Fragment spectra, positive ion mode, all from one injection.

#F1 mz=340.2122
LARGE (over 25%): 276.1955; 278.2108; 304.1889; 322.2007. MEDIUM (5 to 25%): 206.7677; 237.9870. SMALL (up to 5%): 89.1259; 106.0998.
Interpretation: Ion formula C18H30NO5+; adduct and structure open. It comes off at 45.2 min.
Annotated peaks: 322.2007: C18H28NO4+ loss of H2O; 304.1889: C18H26NO3+ loss of 2 H2O; 278.2108: C17H28NO2+ loss of CH2O3; 276.1955: C17H26NO2+ loss of CH2O2 + H2O

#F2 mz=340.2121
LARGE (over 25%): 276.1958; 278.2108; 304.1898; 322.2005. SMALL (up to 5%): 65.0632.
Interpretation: Ion formula C18H30NO5+; adduct and structure open. It comes off at 45.2 min.
Annotated peaks: 322.2005: C18H28NO4+ loss of H2O; 304.1898: C18H26NO3+ loss of 2 H2O; 278.2108: C17H28NO2+ loss of CH2O3; 276.1958: C17H26NO2+ loss of CH2O2 + H2O

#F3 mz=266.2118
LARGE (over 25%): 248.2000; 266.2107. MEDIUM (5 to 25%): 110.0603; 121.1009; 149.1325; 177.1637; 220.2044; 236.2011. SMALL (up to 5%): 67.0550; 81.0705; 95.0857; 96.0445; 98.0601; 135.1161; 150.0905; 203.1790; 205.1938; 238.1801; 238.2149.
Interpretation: C16H28NO2+; most likely C16H27NO2 as [M+H]+. No structure assigned. It comes off at 45.3 min.
Annotated peaks: 266.2107: C16H28NO2+ precursor; 248.2000: C16H26NO+ loss of H2O; 236.2011: C15H26NO+ loss of CH2O; 220.2044: C15H26N+ loss of CH2O2; 205.1938: C15H25+ loss of CH3NO2; 177.1637: C13H21+ loss of C3H7NO2; 150.0905: C9H12NO+; 149.1325: C11H17+; 135.1161: C10H15+; 121.1009: C9H13+; 110.0603: C6H8NO+; 96.0445: C5H6NO+; 95.0857: C7H11+; 81.0705: C6H9+

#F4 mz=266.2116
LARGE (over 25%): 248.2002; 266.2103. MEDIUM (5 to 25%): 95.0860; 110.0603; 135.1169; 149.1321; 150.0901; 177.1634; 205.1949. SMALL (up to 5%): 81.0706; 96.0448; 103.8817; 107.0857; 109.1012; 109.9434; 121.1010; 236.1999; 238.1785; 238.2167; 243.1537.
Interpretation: C16H28NO2+; most likely C16H27NO2 as [M+H]+. No structure assigned. It comes off at 45.2 min.
Annotated peaks: 266.2103: C16H28NO2+ precursor; 248.2002: C16H26NO+ loss of H2O; 236.1999: C15H26NO+ loss of CH2O; 205.1949: C15H25+ loss of CH3NO2; 177.1634: C13H21+ loss of C3H7NO2; 150.0901: C9H12NO+; 149.1321: C11H17+; 135.1169: C10H15+; 110.0603: C6H8NO+; 95.0860: C7H11+; 81.0706: C6H9+

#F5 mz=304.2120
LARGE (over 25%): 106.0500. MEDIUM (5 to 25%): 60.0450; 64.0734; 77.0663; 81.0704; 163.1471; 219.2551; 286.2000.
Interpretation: C15H30NO5+; most likely C15H29NO5 as [M+H]+. No structure assigned. It comes off at 45.1 min.
Annotated peaks: 286.2000: C15H28NO4+ loss of H2O; 163.1471: C12H19+; 106.0500: C3H8NO3+; 81.0704: C6H9+; 60.0450: C2H6NO+

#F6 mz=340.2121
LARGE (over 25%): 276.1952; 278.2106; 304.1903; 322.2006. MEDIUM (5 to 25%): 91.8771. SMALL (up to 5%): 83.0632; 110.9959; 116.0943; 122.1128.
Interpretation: C18H30NO5+; most likely C18H29NO5 as [M+H]+. No structure assigned. It comes off at 45.2 min.
Annotated peaks: 322.2006: C18H28NO4+ loss of H2O; 304.1903: C18H26NO3+ loss of 2 H2O; 278.2106: C17H28NO2+ loss of CH2O3; 276.1952: C17H26NO2+ loss of CH2O2 + H2O

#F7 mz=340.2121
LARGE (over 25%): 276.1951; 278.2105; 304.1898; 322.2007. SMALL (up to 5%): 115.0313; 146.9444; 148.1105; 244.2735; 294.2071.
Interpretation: Ion formula C18H30NO5+; adduct and structure open. It comes off at 45.3 min.
Annotated peaks: 322.2007: C18H28NO4+ loss of H2O; 304.1898: C18H26NO3+ loss of 2 H2O; 294.2071: C17H28NO3+ loss of CH2O2; 278.2105: C17H28NO2+ loss of CH2O3; 276.1951: C17H26NO2+ loss of CH2O2 + H2O

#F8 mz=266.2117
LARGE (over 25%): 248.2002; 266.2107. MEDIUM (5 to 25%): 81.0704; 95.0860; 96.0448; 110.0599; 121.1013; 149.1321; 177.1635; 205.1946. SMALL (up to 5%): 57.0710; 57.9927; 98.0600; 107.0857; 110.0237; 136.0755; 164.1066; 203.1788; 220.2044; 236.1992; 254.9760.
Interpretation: C16H28NO2+; most likely C16H27NO2 as [M+H]+. No structure assigned. It comes off at 45.2 min.
Annotated peaks: 266.2107: C16H28NO2+ precursor; 248.2002: C16H26NO+ loss of H2O; 205.1946: C15H25+ loss of CH3NO2; 177.1635: C13H21+ loss of C3H7NO2; 149.1321: C11H17+; 121.1013: C9H13+; 110.0599: C6H8NO+; 110.0237: C5H4NO2+; 96.0448: C5H6NO+; 95.0860: C7H11+; 81.0704: C6H9+

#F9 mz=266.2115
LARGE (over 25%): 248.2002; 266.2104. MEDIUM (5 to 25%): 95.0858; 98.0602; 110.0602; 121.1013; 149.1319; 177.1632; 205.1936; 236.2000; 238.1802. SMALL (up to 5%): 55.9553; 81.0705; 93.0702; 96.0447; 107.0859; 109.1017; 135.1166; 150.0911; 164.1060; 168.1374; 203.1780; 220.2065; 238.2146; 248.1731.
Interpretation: C16H28NO2+; most likely C16H27NO2 as [M+H]+. No structure assigned. It comes off at 45.3 min.
Annotated peaks: 266.2104: C16H28NO2+ precursor; 248.2002: C16H26NO+ loss of H2O; 238.2146: C15H28NO+ loss of CO; 238.1802: C14H24NO2+ loss of C2H4; 236.2000: C15H26NO+ loss of CH2O; 220.2065: C15H26N+ loss of CH2O2; 205.1936: C15H25+ loss of CH3NO2; 203.1780: C15H23+ loss of CH5NO2; 177.1632: C13H21+ loss of C3H7NO2; 164.1060: C10H14NO+; 150.0911: C9H12NO+; 149.1319: C11H17+; 135.1166: C10H15+; 121.1013: C9H13+; 110.0602: C6H8NO+; 98.0602: C5H8NO+; 96.0447: C5H6NO+; 95.0858: C7H11+

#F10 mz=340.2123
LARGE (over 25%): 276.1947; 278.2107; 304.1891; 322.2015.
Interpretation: C18H30NO5+; most likely C18H29NO5 as [M+H]+. No structure assigned. It comes off at 45.2 min.
Annotated peaks: 322.2015: C18H28NO4+ loss of H2O; 304.1891: C18H26NO3+ loss of 2 H2O; 278.2107: C17H28NO2+ loss of CH2O3; 276.1947: C17H26NO2+ loss of CH2O2 + H2O

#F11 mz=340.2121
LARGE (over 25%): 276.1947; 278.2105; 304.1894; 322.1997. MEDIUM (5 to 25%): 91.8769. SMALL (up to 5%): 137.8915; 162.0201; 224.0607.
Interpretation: Ion formula C18H30NO5+; adduct and structure open. It comes off at 45.3 min.
Annotated peaks: 322.1997: C18H28NO4+ loss of H2O; 304.1894: C18H26NO3+ loss of 2 H2O; 278.2105: C17H28NO2+ loss of CH2O3; 276.1947: C17H26NO2+ loss of CH2O2 + H2O

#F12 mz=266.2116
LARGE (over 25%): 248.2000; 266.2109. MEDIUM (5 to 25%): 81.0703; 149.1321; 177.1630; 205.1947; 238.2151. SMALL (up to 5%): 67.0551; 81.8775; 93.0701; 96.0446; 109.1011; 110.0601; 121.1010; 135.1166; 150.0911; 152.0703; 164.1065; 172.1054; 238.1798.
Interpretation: C16H28NO2+; most likely C16H27NO2 as [M+H]+. No structure assigned. It comes off at 45.2 min.
Annotated peaks: 266.2109: C16H28NO2+ precursor; 248.2000: C16H26NO+ loss of H2O; 238.2151: C15H28NO+ loss of CO; 205.1947: C15H25+ loss of CH3NO2; 177.1630: C13H21+ loss of C3H7NO2; 150.0911: C9H12NO+; 149.1321: C11H17+; 135.1166: C10H15+; 121.1010: C9H13+; 110.0601: C6H8NO+; 81.0703: C6H9+

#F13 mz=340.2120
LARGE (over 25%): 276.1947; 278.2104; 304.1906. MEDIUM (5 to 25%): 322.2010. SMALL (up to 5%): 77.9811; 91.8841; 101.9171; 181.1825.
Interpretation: C18H30NO5+; most likely C18H29NO5 as [M+H]+. No structure assigned. It comes off at 45.3 min.
Annotated peaks: 322.2010: C18H28NO4+ loss of H2O; 304.1906: C18H26NO3+ loss of 2 H2O; 278.2104: C17H28NO2+ loss of CH2O3; 276.1947: C17H26NO2+ loss of CH2O2 + H2O

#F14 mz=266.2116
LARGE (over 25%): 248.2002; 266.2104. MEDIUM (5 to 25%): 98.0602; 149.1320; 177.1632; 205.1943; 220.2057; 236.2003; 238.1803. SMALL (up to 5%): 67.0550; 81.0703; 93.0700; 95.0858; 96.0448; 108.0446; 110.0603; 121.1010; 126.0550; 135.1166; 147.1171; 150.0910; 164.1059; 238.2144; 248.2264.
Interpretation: C16H28NO2+; most likely C16H27NO2 as [M+H]+. No structure assigned. It comes off at 45.3 min.
Annotated peaks: 266.2104: C16H28NO2+ precursor; 248.2002: C16H26NO+ loss of H2O; 238.1803: C14H24NO2+ loss of C2H4; 236.2003: C15H26NO+ loss of CH2O; 220.2057: C15H26N+ loss of CH2O2; 205.1943: C15H25+ loss of CH3NO2; 177.1632: C13H21+ loss of C3H7NO2; 164.1059: C10H14NO+; 149.1320: C11H17+; 121.1010: C9H13+; 110.0603: C6H8NO+; 98.0602: C5H8NO+; 96.0448: C5H6NO+; 95.0858: C7H11+

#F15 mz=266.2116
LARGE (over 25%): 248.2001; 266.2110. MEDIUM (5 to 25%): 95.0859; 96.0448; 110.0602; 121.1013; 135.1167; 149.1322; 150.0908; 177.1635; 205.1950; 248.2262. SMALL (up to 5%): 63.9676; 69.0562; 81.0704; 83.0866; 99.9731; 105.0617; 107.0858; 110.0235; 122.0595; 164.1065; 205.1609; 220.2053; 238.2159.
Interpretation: C16H28NO2+; most likely C16H27NO2 as [M+H]+. No structure assigned. It comes off at 45.2 min.
Annotated peaks: 266.2110: C16H28NO2+ precursor; 248.2001: C16H26NO+ loss of H2O; 205.1950: C15H25+ loss of CH3NO2; 177.1635: C13H21+ loss of C3H7NO2; 150.0908: C9H12NO+; 149.1322: C11H17+; 135.1167: C10H15+; 121.1013: C9H13+; 110.0602: C6H8NO+; 110.0235: C5H4NO2+; 107.0858: C8H11+; 96.0448: C5H6NO+; 95.0859: C7H11+; 81.0704: C6H9+

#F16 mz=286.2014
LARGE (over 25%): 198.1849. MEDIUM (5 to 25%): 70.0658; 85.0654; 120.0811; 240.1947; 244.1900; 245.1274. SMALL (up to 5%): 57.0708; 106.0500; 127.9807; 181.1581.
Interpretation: Ion formula probably C15H28NO4+. Likely class: Carboxylic acids and derivatives. It comes off at 45.2 min.
Annotated peaks: 244.1900: C13H26NO3+ loss of C2H2O; 240.1947: C14H26NO2+ loss of CH2O2; 198.1849: C12H24NO+ loss of C3H4O3; 120.0811: C8H10N+; 106.0500: C3H8NO3+; 85.0654: C5H9O+; 70.0658: C4H8N+

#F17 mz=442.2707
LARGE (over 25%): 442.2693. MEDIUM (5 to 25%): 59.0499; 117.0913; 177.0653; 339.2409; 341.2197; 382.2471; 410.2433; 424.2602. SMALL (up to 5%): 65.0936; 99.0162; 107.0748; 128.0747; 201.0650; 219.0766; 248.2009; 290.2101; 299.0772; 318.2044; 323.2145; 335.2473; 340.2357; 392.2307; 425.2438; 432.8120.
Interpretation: Level 4: C25H35N3O4 | [M+H]+. It comes off at 45.2 min.
Annotated peaks: 442.2693: C25H36N3O4+ precursor; 425.2438: C25H33N2O4+ loss of NH3; 424.2602: C25H34N3O3+ loss of H2O; 410.2433: C24H32N3O3+ loss of CH4O; 392.2307: C24H30N3O2+ loss of CH6O2; 382.2471: C23H32N3O2+ loss of C2H4O2; 341.2197: C21H29N2O2+; 340.2357: C21H30N3O+; 339.2409: C22H31N2O+; 335.2473: C23H31N2+; 318.2044: C19H28NO3+; 290.2101: C18H28NO2+; 248.2009: C16H26NO+; 219.0766: C11H11N2O3+; 201.0650: C11H9N2O2+; 177.0653: C9H9N2O2+; 117.0913: C6H13O2+; 59.0499: C3H7O+

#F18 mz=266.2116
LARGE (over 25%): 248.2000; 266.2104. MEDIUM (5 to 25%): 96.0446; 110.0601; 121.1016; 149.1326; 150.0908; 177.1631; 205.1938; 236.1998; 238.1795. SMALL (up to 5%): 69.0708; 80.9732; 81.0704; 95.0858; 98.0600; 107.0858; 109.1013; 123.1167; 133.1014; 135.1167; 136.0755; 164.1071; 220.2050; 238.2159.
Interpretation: C16H28NO2+; most likely C16H27NO2 as [M+H]+. No structure assigned. It comes off at 45.3 min.
Annotated peaks: 266.2104: C16H28NO2+ precursor; 248.2000: C16H26NO+ loss of H2O; 238.1795: C14H24NO2+ loss of C2H4; 236.1998: C15H26NO+ loss of CH2O; 220.2050: C15H26N+ loss of CH2O2; 205.1938: C15H25+ loss of CH3NO2; 177.1631: C13H21+ loss of C3H7NO2; 150.0908: C9H12NO+; 149.1326: C11H17+; 135.1167: C10H15+; 123.1167: C9H15+; 121.1016: C9H13+; 110.0601: C6H8NO+; 96.0446: C5H6NO+; 95.0858: C7H11+; 81.0704: C6H9+

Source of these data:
Organism: Streptomyces coelicolor
Acquired on: Diones UltiMate 3000
Preparation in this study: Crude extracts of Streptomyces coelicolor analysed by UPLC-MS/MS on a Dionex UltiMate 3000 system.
Study: Streptomyces data August 2019
Repository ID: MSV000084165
